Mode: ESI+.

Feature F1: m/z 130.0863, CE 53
88.0394 999 C3H6NO2+ (loss of C3H6)
71.0129 841 C3H3O2+ (loss of C3H9N)
84.0809 405 C5H10N+ (loss of CH2O2)
57.0701 185 C4H9+ (loss of C2H3NO2)
74.0965 130 C4H12N+ (loss of C2O2)
92.0024 124
130.0863 122 precursor
60.0558 65
70.0652 63 C4H8N+ (loss of C2H4O2)
85.0393 61
88.0759 57 C4H10NO+ (loss of C2H2O)
52.9484 39
Identity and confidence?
C6H12NO2+; most likely C6H11NO2 as [M+H]+. No structure assigned. Retention time: 16.9 min.
Candidates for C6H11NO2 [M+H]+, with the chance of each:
  CC(C)NC(=O)C=CO (in silico): 0.09
  3-propoxyprop-2-enamide, CCCOC=CC(N)=O: 0.03
  3-hydroxy-N-propylprop-2-enamide, CCCNC(=O)C=CO: 0.03
  none of these: 0.85

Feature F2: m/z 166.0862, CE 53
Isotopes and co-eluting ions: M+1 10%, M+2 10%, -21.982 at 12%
120.0810 999 C8H10N+ phenylalanine immonium
103.0544 298 C8H7+ (loss of CH5NO2)
95.0494 71 C6H7O+ (loss of C3H5NO)
91.0542 67 C7H7+ benzyl/tropylium
78.0671 56
93.0698 43 C7H9+ (loss of C2H3NO2)
60.0158 34
Annotation?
Level 2: Phenylalanine | C9H11NO2 | [M+H]+ | NC(Cc1ccccc1)C(=O)O. Class: Organic acids and derivatives / Carboxylic acids and derivatives. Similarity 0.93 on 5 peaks. Retention time: 17.0 min.

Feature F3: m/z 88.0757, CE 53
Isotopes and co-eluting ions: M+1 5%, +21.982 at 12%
88.0758 999 precursor
70.0653 318 C4H8N+ (loss of H2O)
71.0128 259
Annotation?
C4H10NO+; most likely C4H9NO as [M+H]+. No structure assigned. Retention time: 17.1 min.
Candidates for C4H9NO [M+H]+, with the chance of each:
  2-(1-Aziridinyl)ethanol, OCCN1CC1: 0.15
  pyrrolidin-3-ol, OC1CCNC1: 0.06
  Morpholine, C1COCCN1: 0.06
  3-aminobutan-2-one, CC(=O)C(C)N: 0.04
  none of these: 0.69

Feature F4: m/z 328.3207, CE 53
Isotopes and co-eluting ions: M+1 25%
328.3208 999 precursor
72.0809 854 C4H10N+
283.2634 247 C18H35O2+ (loss of C2H7N)
90.0914 186 C4H12NO+
57.0702 111 C4H9+
195.0771 88
203.0116 79
92.0038 79
265.0751 76
120.1617 69
209.9670 68
113.1223 65
146.8380 61
Identity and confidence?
C20H42NO2+; most likely C20H41NO2 as [M+H]+. No structure assigned. Likely class: Fatty Acyls. Retention time: 17.1 min.
Candidates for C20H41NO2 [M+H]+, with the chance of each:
  2-(dimethylamino)ethyl hexadecanoate, CCCCCCCCCCCCCCCC(=O)OCCN(C)C: 0.16
  1-(dimethylamino)ethyl hexadecanoate, CCCCCCCCCCCCCCCC(=O)OC(C)N(C)C: 0.09
  none of these: 0.75

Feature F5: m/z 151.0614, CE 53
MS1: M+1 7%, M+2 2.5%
151.0616 999 precursor
110.0351 99 C4H4N3O+ (loss of C2H3N)
133.0512 63 C6H5N4+ (loss of H2O)
55.0294 49 C2H3N2+ (loss of C4H4N2O)
124.0505 38 C5H6N3O+ (loss of HCN)
94.0398 36 C4H4N3+ (loss of C2H3NO)
106.0401 32 C5H4N3+ (loss of CH3NO)
108.0555 32 C5H6N3+ (loss of HNCO)
82.0400 30 C3H4N3+ (loss of C3H3NO)
81.0448 28 C4H5N2+ (loss of C2H2N2O)
67.0293 20 C3H3N2+ (loss of C3H4N2O)
69.0450 14 C3H5N2+ (loss of C3H2N2O)
79.0289 14 C4H3N2+ (loss of C2H4N2O)
92.0011 13
What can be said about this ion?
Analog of Hypoxanthine (O=c1[nH]cnc2[nH]cnc12); mass difference +14.0157, +CH2. So [M+H]+ of C6H6N4O. The link is tentative. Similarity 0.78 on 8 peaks. Retention time: 17.1 min.

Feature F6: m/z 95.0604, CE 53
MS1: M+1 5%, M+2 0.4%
54.0343 999 C3H4N+ (loss of C2H3N)
95.0607 29 precursor
53.9979 26
55.0420 25
What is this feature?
Ion formula C5H7N2+; adduct and structure open. Retention time: 17.3 min.

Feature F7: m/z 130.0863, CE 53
88.0394 999 C3H6NO2+ (loss of C3H6)
71.0129 855 C3H3O2+ (loss of C3H9N)
84.0807 237 C5H10N+ (loss of CH2O2)
57.0702 159 C4H9+ (loss of C2H3NO2)
74.0965 145 C4H12N+ (loss of C2O2)
130.0865 92 precursor
85.0397 65
60.0558 61
Which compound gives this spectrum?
C6H12NO2+; most likely C6H11NO2 as [M+H]+. No structure assigned. Retention time: 17.3 min.
Candidates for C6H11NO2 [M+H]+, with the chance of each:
  CC(C)NC(=O)C=CO (in silico): 0.09
  3-propoxyprop-2-enamide, CCCOC=CC(N)=O: 0.03
  3-hydroxy-N-propylprop-2-enamide, CCCNC(=O)C=CO: 0.03
  none of these: 0.85

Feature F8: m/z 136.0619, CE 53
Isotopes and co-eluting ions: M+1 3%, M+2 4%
136.0619 999 precursor
119.0354 219 C5H3N4+ (loss of NH3)
92.0244 109 C4H2N3+ (loss of CH4N2)
91.0544 50
89.0912 47
What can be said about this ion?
Ion formula C5H6N5+; adduct and structure open. Retention time: 17.4 min.

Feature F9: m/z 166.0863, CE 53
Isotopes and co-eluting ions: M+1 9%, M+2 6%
120.0809 999 C8H10N+ phenylalanine immonium
103.0543 595 C8H7+ (loss of CH5NO2)
95.0492 143 C6H7O+ (loss of C3H5NO)
91.0544 112 C7H7+ benzyl/tropylium
105.0447 59
79.0544 52 C6H7+ (loss of C3H5NO2)
78.0676 45
53.0390 38 C4H5+ (loss of C5H7NO2)
60.0568 36
92.9281 31
Which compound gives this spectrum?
Putatively Phenylalanine (C9H11NO2, [M+H]+): NC(Cc1ccccc1)C(=O)O. Belongs to Organic acids and derivatives > Carboxylic acids and derivatives. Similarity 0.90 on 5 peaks. Retention time: 17.4 min.

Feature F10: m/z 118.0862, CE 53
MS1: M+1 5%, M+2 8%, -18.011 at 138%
56.0499 999 C3H6N+ (loss of C2H6O2)
102.0711 967
74.0601 852 C3H8NO+ (loss of C2H4O)
52.0185 626 C3H2N+ (loss of C2H10O2)
102.0584 430
75.0757 405
58.0654 304 C3H8N+ (loss of C2H4O2)
103.0546 300
79.0291 197
Which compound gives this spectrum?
Ion formula C5H12NO2+; adduct and structure open. Retention time: 17.5 min.

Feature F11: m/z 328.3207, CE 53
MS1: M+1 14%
328.3213 999 precursor
72.0810 830 C4H10N+
57.0703 193 C4H9+
283.2637 192 C18H35O2+ (loss of C2H7N)
90.0915 187 C4H12NO+
70.0653 149 C4H8N+
311.3369 79
269.1649 79
232.9965 75
93.9712 71
161.1909 70
57.0733 62
Annotation?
C20H42NO2+; most likely C20H41NO2 as [M+H]+. No structure assigned. Likely class: Fatty Acyls. Retention time: 17.5 min.
Candidates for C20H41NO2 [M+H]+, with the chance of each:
  2-(dimethylamino)ethyl hexadecanoate, CCCCCCCCCCCCCCCC(=O)OCCN(C)C: 0.16
  1-(dimethylamino)ethyl hexadecanoate, CCCCCCCCCCCCCCCC(=O)OC(C)N(C)C: 0.09
  none of these: 0.75

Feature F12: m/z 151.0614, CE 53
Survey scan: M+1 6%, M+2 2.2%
151.0616 999 precursor
110.0350 99 C4H4N3O+ (loss of C2H3N)
133.0507 59 C6H5N4+ (loss of H2O)
55.0294 57 C2H3N2+ (loss of C4H4N2O)
94.0399 53 C4H4N3+ (loss of C2H3NO)
82.0399 37 C3H4N3+ (loss of C3H3NO)
106.0402 33 C5H4N3+ (loss of CH3NO)
124.0506 31 C5H6N3O+ (loss of HCN)
108.0556 30 C5H6N3+ (loss of HNCO)
81.0447 26 C4H5N2+ (loss of C2H2N2O)
69.0449 26 C3H5N2+ (loss of C3H2N2O)
67.0293 20 C3H3N2+ (loss of C3H4N2O)
92.0027 19
96.0557 17 C4H6N3+ (loss of C2HNO)
What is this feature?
Ion formula C6H7N4O+; adduct and structure open. Likely class: Imidazopyrimidines. Retention time: 17.5 min.

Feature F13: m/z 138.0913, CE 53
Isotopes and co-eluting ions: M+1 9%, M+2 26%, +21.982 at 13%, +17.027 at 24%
121.0651 999 C8H9O+ (loss of NH3)
75.0757 906
95.0494 491 C6H7O+ (loss of C2H5N)
91.0543 402 C7H7+ (loss of CH5NO)
93.0704 364 C7H9+ (loss of CH3NO)
103.0546 359 C8H7+ (loss of H2O + NH3)
Identity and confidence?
Ion formula C8H12NO+; adduct and structure open. Likely class: Benzene and substituted derivatives. Retention time: 17.5 min.

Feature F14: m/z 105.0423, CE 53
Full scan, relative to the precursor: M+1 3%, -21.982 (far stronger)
64.0160 999 C2H3NNa+ (loss of C2H3N)
92.0026 120
59.0690 89
Identity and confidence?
Ion formula C4H6N2Na+; adduct and structure open. This ion alone may not settle the call. Retention time: 17.6 min.

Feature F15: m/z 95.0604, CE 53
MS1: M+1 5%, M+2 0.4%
54.0343 999 C3H4N+ (loss of C2H3N)
53.9979 34
95.0607 26 precursor
55.0421 24
Annotation?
Ion formula C5H7N2+; adduct and structure open. Retention time: 17.7 min.

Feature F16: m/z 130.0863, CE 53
88.0394 999 C3H6NO2+ (loss of C3H6)
71.0129 728 C3H3O2+ (loss of C3H9N)
84.0809 374 C5H10N+ (loss of CH2O2)
74.0965 192 C4H12N+ (loss of C2O2)
57.0702 167 C4H9+ (loss of C2H3NO2)
130.0863 126 precursor
85.0397 93
70.0651 62 C4H8N+ (loss of C2H4O2)
112.0760 59 C6H10NO+ (loss of H2O)
89.0789 59
70.0289 56 C3H4NO+ (loss of C3H8O)
84.0448 55 C4H6NO+ (loss of C2H6O)
50.9230 52
58.9188 43
What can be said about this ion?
C6H12NO2+; most likely C6H11NO2 as [M+H]+. No structure assigned. Retention time: 17.7 min.
Candidates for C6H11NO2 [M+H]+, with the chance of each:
  CC(C)NC(=O)C=CO (in silico): 0.09
  3-propoxyprop-2-enamide, CCCOC=CC(N)=O: 0.03
  3-hydroxy-N-propylprop-2-enamide, CCCNC(=O)C=CO: 0.03
  none of these: 0.85

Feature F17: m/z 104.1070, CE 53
58.0655 999 C3H8N+ (loss of C2H6O)
104.1071 406 precursor
60.0810 83 C3H10N+ (loss of C2H4O)
87.0444 69
92.0033 26
What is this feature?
Ion formula C5H14NO+; adduct and structure open. Likely class: Organonitrogen compounds. Retention time: 17.7 min.

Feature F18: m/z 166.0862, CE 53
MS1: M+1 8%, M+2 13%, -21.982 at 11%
120.0809 999 C8H10N+ phenylalanine immonium
103.0543 459 C8H7+ (loss of CH5NO2)
95.0495 151 C6H7O+ (loss of C3H5NO)
60.0569 49
166.0862 47 precursor
92.0008 45
91.0547 44 C7H7+ benzyl/tropylium
78.0671 41
81.0601 38
77.0396 33
Identity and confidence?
C9H11NO2, seen as [M+H]+; assigned to Phenylalanine, NC(Cc1ccccc1)C(=O)O. Likely class: Carboxylic acids and derivatives. Retention time: 17.8 min.
Candidates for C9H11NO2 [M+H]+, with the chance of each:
  Phenylalanine, NC(Cc1ccccc1)C(=O)O: 0.94
  none of these: 0.06

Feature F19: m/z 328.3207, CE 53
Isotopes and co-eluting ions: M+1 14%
72.0810 999 C4H10N+
328.3216 883 precursor
283.2631 234 C18H35O2+ (loss of C2H7N)
92.0016 140
90.0914 136 C4H12NO+
70.0653 132 C4H8N+
57.0701 91 C4H9+
141.0878 85
189.2287 82
151.9451 82
227.8833 81
59.9831 64
What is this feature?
C20H42NO2+; most likely C20H41NO2 as [M+H]+. No structure assigned. Likely class: Fatty Acyls. Retention time: 17.8 min.
Candidates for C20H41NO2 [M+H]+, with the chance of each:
  2-(dimethylamino)ethyl hexadecanoate, CCCCCCCCCCCCCCCC(=O)OCCN(C)C: 0.16
  1-(dimethylamino)ethyl hexadecanoate, CCCCCCCCCCCCCCCC(=O)OC(C)N(C)C: 0.09
  none of these: 0.75

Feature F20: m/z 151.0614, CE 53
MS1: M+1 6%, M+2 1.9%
151.0616 999 precursor
110.0351 100 C4H4N3O+ (loss of C2H3N)
133.0509 65 C6H5N4+ (loss of H2O)
55.0294 52 C2H3N2+ (loss of C4H4N2O)
94.0402 52 C4H4N3+ (loss of C2H3NO)
82.0399 46 C3H4N3+ (loss of C3H3NO)
106.0400 23 C5H4N3+ (loss of CH3NO)
81.0447 22 C4H5N2+ (loss of C2H2N2O)
124.0512 21 C5H6N3O+ (loss of HCN)
108.0557 16 C5H6N3+ (loss of HNCO)
67.0292 16 C3H3N2+ (loss of C3H4N2O)
116.9065 14
96.0557 12 C4H6N3+ (loss of C2HNO)
79.0292 11 C4H3N2+ (loss of C2H4N2O)
Which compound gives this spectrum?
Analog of Hypoxanthine (O=c1[nH]cnc2[nH]cnc12); mass difference +14.0157, +CH2. Ion C6H7N4O+, neutral C6H6N4O. Reads as one more CH2 (methylated form or homolog). The link is tentative. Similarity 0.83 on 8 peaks. Retention time: 17.9 min.

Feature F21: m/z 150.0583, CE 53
104.0531 999 C4H10NS+ (loss of CH2O2)
56.0499 949 C3H6N+ (loss of C2H6O2S)
61.0109 901 C2H5S+ (loss of C3H7NO2)
133.0318 449 C5H9O2S+ (loss of NH3)
92.0011 380
102.0551 216 C4H8NO2+ (loss of CH4S)
97.8799 195
60.9550 171
What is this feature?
C5H11NO2S, seen as [M+H]+. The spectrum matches Methionine, C(=O)(O)C(N)CCSC (MSI level 2). (Carboxylic acids and derivatives). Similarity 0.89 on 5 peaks. Retention time: 17.9 min.

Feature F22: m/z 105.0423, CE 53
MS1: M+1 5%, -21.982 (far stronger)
64.0160 999 C2H3NNa+ (loss of C2H3N)
59.0688 99
92.0030 84
Which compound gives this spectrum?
Ion formula C4H6N2Na+; adduct and structure open. This ion alone may not settle the call. Retention time: 17.9 min.

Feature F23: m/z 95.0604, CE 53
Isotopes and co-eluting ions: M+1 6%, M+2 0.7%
54.0343 999 C3H4N+ (loss of C2H3N)
95.0604 38 precursor
55.0420 30
Identity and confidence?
Ion formula C5H7N2+; adduct and structure open. Retention time: 18.0 min.

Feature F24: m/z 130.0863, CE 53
88.0394 999 C3H6NO2+ (loss of C3H6)
71.0129 852 C3H3O2+ (loss of C3H9N)
84.0807 261 C5H10N+ (loss of CH2O2)
57.0702 214 C4H9+ (loss of C2H3NO2)
74.0964 178 C4H12N+ (loss of C2O2)
130.0862 89 precursor
70.0653 87 C4H8N+ (loss of C2H4O2)
85.0396 78
70.0289 72 C3H4NO+ (loss of C3H8O)
92.0026 65
89.0793 57
84.0441 53 C4H6NO+ (loss of C2H6O)
71.0604 46
126.8421 45
Identity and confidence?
C6H12NO2+; most likely C6H11NO2 as [M+H]+. No structure assigned. Retention time: 18.1 min.
Candidates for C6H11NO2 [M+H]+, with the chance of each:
  CC(C)NC(=O)C=CO (in silico): 0.09
  3-propoxyprop-2-enamide, CCCOC=CC(N)=O: 0.03
  3-hydroxy-N-propylprop-2-enamide, CCCNC(=O)C=CO: 0.03
  none of these: 0.85

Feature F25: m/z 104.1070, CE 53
58.0655 999 C3H8N+ (loss of C2H6O)
104.1071 448 precursor
60.0811 99 C3H10N+ (loss of C2H4O)
87.0440 70
86.0965 26
What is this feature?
Ion formula C5H14NO+; adduct and structure open. Likely class: Organonitrogen compounds. Retention time: 18.1 min.

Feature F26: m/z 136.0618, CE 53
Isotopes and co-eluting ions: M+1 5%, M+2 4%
136.0620 999 precursor
119.0357 229 C5H3N4+ (loss of NH3)
94.0399 73 C4H4N3+ (loss of CH2N2)
55.0618 46
91.0546 45
56.9557 44
What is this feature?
Ion formula C5H6N5+; adduct and structure open. Likely class: Imidazopyrimidines. Retention time: 18.1 min.

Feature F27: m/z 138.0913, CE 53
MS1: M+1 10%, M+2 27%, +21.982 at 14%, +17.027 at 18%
121.0648 999 C8H9O+ (loss of NH3)
138.0916 684 precursor
95.0490 322 C6H7O+ (loss of C2H5N)
75.0754 275
84.0438 247 C4H6NO+ (loss of C4H6)
Identity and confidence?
C8H12NO+; most likely C8H11NO as [M+H]+. No structure assigned. Retention time: 18.1 min.
Candidates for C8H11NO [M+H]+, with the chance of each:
  Tyramine, NCCc1ccc(O)cc1: 0.37
  m-Tyramine, NCCc1cccc(O)c1: 0.06
  6-(2-aminoethylidene)cyclohex-3-en-1-one, NCC=C1CC=CCC1=O: 0.05
  none of these: 0.52

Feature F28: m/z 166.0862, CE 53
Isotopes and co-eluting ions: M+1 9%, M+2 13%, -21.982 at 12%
120.0809 999 C8H10N+ phenylalanine immonium
103.0544 369 C8H7+ (loss of CH5NO2)
95.0492 99 C6H7O+ (loss of C3H5NO)
91.0541 83 C7H7+ benzyl/tropylium
166.0857 56 precursor
93.0704 37 C7H9+ (loss of C2H3NO2)
92.0049 30
60.0571 26
What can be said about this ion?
Putatively Phenylalanine (C9H11NO2, [M+H]+): NC(Cc1ccccc1)C(=O)O. Compound class: Organic acids and derivatives > Carboxylic acids and derivatives. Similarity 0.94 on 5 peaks. Retention time: 18.2 min.

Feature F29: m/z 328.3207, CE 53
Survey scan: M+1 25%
328.3202 999 precursor
72.0810 977 C4H10N+
283.2629 229 C18H35O2+ (loss of C2H7N)
90.0916 166 C4H12NO+
57.0703 140 C4H9+
92.0041 124
71.0857 116 C5H11+
128.8909 84
70.0652 81 C4H8N+
Which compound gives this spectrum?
C20H42NO2+; most likely C20H41NO2 as [M+H]+. No structure assigned. Likely class: Fatty Acyls. Retention time: 18.2 min.
Candidates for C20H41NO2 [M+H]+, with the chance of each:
  2-(dimethylamino)ethyl hexadecanoate, CCCCCCCCCCCCCCCC(=O)OCCN(C)C: 0.16
  1-(dimethylamino)ethyl hexadecanoate, CCCCCCCCCCCCCCCC(=O)OC(C)N(C)C: 0.09
  none of these: 0.75

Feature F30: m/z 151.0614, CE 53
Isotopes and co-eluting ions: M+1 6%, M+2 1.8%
151.0617 999 precursor
110.0350 87 C4H4N3O+ (loss of C2H3N)
133.0512 45 C6H5N4+ (loss of H2O)
94.0400 31 C4H4N3+ (loss of C2H3NO)
106.0401 25 C5H4N3+ (loss of CH3NO)
124.0508 25 C5H6N3O+ (loss of HCN)
82.0400 25 C3H4N3+ (loss of C3H3NO)
55.0294 24 C2H3N2+ (loss of C4H4N2O)
81.0447 19 C4H5N2+ (loss of C2H2N2O)
69.0449 16 C3H5N2+ (loss of C3H2N2O)
79.0291 15 C4H3N2+ (loss of C2H4N2O)
110.0276 14
108.0558 11 C5H6N3+ (loss of HNCO)
77.8801 8
Identity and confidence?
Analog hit: Hypoxanthine | O=c1[nH]cnc2[nH]cnc12 | [M+H]+ | delta +14.0157 | +CH2. Ion C6H7N4O+, neutral C6H6N4O. The link is tentative. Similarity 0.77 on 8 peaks. Retention time: 18.3 min.

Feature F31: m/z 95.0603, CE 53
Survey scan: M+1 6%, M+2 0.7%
54.0343 999 C3H4N+ (loss of C2H3N)
53.9978 31
95.0605 28 precursor
55.0420 22
What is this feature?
Ion formula C5H7N2+; adduct and structure open. Retention time: 18.4 min.

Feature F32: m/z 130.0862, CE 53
88.0395 999 C3H6NO2+ (loss of C3H6)
71.0129 772 C3H3O2+ (loss of C3H9N)
84.0807 245 C5H10N+ (loss of CH2O2)
74.0965 195 C4H12N+ (loss of C2O2)
57.0701 152 C4H9+ (loss of C2H3NO2)
70.0653 84 C4H8N+ (loss of C2H4O2)
130.0867 68 precursor
112.0765 63 C6H10NO+ (loss of H2O)
88.0757 54 C4H10NO+ (loss of C2H2O)
What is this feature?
C6H12NO2+; most likely C6H11NO2 as [M+H]+. No structure assigned. Retention time: 18.4 min.
Candidates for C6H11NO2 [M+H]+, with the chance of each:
  CC(C)NC(=O)C=CO (in silico): 0.09
  3-propoxyprop-2-enamide, CCCOC=CC(N)=O: 0.03
  3-hydroxy-N-propylprop-2-enamide, CCCNC(=O)C=CO: 0.03
  none of these: 0.85

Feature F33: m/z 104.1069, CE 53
58.0655 999 C3H8N+ (loss of C2H6O)
104.1071 350 precursor
60.0810 99 C3H10N+ (loss of C2H4O)
87.0442 84
86.0963 29
92.0036 27
86.0600 26
72.0812 22
Which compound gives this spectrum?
Ion formula C5H14NO+; adduct and structure open. Likely class: Organonitrogen compounds. Retention time: 18.4 min.

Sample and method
Acquired on: Thermo Q Exactive Orbitrap
Sample metadata: run type: blank
Dataset: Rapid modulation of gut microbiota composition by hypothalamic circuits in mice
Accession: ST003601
